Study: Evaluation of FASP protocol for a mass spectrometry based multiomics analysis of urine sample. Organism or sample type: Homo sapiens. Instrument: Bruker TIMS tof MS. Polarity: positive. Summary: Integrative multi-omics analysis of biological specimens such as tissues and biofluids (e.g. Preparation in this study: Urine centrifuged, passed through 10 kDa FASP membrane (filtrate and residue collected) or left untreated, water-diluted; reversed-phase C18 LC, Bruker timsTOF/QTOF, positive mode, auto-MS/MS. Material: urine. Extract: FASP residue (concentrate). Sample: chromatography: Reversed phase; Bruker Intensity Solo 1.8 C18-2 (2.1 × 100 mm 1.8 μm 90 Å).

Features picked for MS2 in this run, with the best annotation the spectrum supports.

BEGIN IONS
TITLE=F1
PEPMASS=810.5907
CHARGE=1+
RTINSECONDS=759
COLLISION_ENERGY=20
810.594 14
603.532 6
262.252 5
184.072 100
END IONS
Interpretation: Ion C46H85NO8P+, likely [M+H]+ of C46H84NO8P; structure open. Class: Glycerophospholipids. Estimated probability 0.92.
Peak formulas, by exact mass: 810.594 C46H85NO8P+ precursor; 603.532 C39H71O4+; 262.252 C18H32N+; 184.072 C5H15NO4P+

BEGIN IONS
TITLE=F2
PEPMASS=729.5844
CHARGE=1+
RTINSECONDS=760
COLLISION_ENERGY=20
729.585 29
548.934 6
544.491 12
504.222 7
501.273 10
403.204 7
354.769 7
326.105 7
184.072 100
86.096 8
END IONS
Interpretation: [M+H]+ of SM 36:2;O2, C41H81N2O6P (rule-based lipid annotation). Sum composition; the individual chains are not resolved.
Peak formulas, by exact mass: 729.585 C41H82N2O6P+ precursor; 184.072 C5H15NO4P+; 86.096 C5H12N+

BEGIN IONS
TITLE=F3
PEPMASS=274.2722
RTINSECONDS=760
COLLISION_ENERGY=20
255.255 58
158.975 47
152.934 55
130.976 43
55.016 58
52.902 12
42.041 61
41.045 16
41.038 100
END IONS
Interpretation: No confident match or formula.

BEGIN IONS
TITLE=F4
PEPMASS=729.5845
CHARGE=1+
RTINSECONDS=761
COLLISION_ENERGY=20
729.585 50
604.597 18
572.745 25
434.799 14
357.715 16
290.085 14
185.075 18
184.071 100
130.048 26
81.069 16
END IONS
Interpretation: [M+H]+ of SM 36:2;O2, C41H81N2O6P (rule-based lipid annotation). Sum composition; the individual chains are not resolved.
Peak formulas, by exact mass: 729.585 C41H82N2O6P+ precursor; 604.597 C40H78NO2+; 184.071 C5H15NO4P+; 130.048 C5H8NO3+; 81.069 C6H9+

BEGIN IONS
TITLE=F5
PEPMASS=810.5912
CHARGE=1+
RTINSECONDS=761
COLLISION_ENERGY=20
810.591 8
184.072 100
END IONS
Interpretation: Level 3: PC 38:4 | C46H84NO8P | [M+H]+. Only the total of carbons and double bonds is known.
Peak formulas, by exact mass: 810.591 C46H85NO8P+ precursor; 184.072 C5H15NO4P+

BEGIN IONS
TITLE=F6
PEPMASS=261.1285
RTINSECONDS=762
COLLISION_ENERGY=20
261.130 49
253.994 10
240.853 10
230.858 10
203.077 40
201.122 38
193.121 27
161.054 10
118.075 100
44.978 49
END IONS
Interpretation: No annotation.

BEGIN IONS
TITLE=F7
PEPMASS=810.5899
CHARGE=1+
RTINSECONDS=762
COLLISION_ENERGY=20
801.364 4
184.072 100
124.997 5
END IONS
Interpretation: PC 38:4, C46H84NO8P, [M+H]+; phosphatidylcholine by its class-specific fragments.
Peak formulas, by exact mass: 184.072 C5H15NO4P+

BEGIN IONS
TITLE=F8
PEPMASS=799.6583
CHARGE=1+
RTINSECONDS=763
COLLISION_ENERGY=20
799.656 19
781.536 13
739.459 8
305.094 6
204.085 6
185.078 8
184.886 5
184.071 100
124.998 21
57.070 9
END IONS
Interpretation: Fragments are those of a sphingomyelin. Mass fits SM 41:2;O2, C46H91N2O6P, as [M+H]+.
Peak formulas, by exact mass: 799.656 C46H92N2O6P+ precursor; 57.070 C4H9+

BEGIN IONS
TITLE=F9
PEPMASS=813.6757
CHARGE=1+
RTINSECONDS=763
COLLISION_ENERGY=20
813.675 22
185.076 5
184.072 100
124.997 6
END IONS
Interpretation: Level 3: SM 42:2;O2 | C47H93N2O6P | [M+H]+. Sum composition; the individual chains are not resolved.
Peak formulas, by exact mass: 813.675 C47H94N2O6P+ precursor; 184.072 C5H15NO4P+; 124.997 C4HN2O3+

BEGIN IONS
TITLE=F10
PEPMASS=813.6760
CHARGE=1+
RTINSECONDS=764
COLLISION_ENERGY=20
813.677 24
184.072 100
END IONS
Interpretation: Level 3: SM 42:2;O2 | C47H93N2O6P | [M+H]+. Only the total of carbons and double bonds is known.
Peak formulas, by exact mass: 813.677 C47H94N2O6P+ precursor; 184.072 C5H15NO4P+

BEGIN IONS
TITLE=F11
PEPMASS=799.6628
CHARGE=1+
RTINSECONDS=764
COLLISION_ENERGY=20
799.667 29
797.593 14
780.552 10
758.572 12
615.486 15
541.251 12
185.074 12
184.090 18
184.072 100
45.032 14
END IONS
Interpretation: SM 41:2;O2, C46H91N2O6P, [M+H]+; sphingomyelin by its class-specific fragments. Only the total of carbons and double bonds is known.
Peak formulas, by exact mass: 799.667 C46H92N2O6P+ precursor; 184.072 C5H15NO4P+; 45.032 C2H5O+

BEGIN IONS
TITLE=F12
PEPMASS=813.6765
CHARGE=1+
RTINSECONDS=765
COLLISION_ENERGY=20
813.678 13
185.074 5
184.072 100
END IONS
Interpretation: [M+H]+ of SM 42:2;O2, C47H93N2O6P (rule-based lipid annotation). Only the total of carbons and double bonds is known.
Peak formulas, by exact mass: 813.678 C47H94N2O6P+ precursor; 184.072 C5H15NO4P+

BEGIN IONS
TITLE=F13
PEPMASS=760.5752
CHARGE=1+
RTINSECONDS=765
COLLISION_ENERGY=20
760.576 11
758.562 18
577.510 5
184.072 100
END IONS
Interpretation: [M+H]+ of PC 34:1, C42H82NO8P (rule-based lipid annotation). Only the total of carbons and double bonds is known.
Peak formulas, by exact mass: 760.576 C42H83NO8P+ precursor; 184.072 C5H15NO4P+

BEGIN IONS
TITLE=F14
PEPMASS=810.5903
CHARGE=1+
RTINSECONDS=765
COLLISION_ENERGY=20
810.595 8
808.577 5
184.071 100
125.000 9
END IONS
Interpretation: Lipid: PC 38:4 (C46H84NO8P, [M+H]+).
Peak formulas, by exact mass: 810.595 C46H85NO8P+ precursor; 184.071 C5H15NO4P+; 125.000 C2H6O4P+

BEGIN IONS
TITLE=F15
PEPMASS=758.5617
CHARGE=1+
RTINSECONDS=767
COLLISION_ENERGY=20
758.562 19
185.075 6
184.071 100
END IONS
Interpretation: PC 34:2, C42H80NO8P, [M+H]+; phosphatidylcholine by its class-specific fragments. Sum composition; the individual chains are not resolved.
Peak formulas, by exact mass: 758.562 C42H81NO8P+ precursor; 184.071 C5H15NO4P+

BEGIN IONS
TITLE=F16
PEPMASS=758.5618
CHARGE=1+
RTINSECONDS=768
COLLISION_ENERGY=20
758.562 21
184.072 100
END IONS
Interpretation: Level 3: PC 34:2 | C42H80NO8P | [M+H]+.
Peak formulas, by exact mass: 758.562 C42H81NO8P+ precursor; 184.072 C5H15NO4P+

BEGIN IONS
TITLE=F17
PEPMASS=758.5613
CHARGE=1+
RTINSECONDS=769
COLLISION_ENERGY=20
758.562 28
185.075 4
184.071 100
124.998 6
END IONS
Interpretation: Lipid: PC 34:2 (C42H80NO8P, [M+H]+).
Peak formulas, by exact mass: 758.562 C42H81NO8P+ precursor; 184.071 C5H15NO4P+; 124.998 C2H6O4P+

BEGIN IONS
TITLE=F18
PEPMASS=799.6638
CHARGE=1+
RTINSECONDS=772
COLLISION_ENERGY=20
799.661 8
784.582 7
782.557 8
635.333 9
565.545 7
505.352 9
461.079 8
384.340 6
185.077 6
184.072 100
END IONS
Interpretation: Lipid: SM 41:2;O2 (C46H91N2O6P, [M+H]+). Sum composition; the individual chains are not resolved.
Peak formulas, by exact mass: 799.661 C46H92N2O6P+ precursor; 184.072 C5H15NO4P+

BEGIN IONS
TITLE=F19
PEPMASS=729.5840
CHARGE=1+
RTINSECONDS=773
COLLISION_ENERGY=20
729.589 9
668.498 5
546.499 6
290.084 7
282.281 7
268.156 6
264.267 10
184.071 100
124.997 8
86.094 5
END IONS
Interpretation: [M+H]+ of SM 36:2;O2, C41H81N2O6P (rule-based lipid annotation). Only the total of carbons and double bonds is known.
Peak formulas, by exact mass: 729.589 C41H82N2O6P+ precursor; 546.499 C39H64N+; 264.267 C18H34N+; 184.071 C5H15NO4P+; 124.997 C4HN2O3+

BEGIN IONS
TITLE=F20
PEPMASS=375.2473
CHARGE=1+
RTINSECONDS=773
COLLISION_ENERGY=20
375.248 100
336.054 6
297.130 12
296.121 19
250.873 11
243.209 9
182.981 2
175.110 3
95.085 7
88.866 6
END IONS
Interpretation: Not annotated.
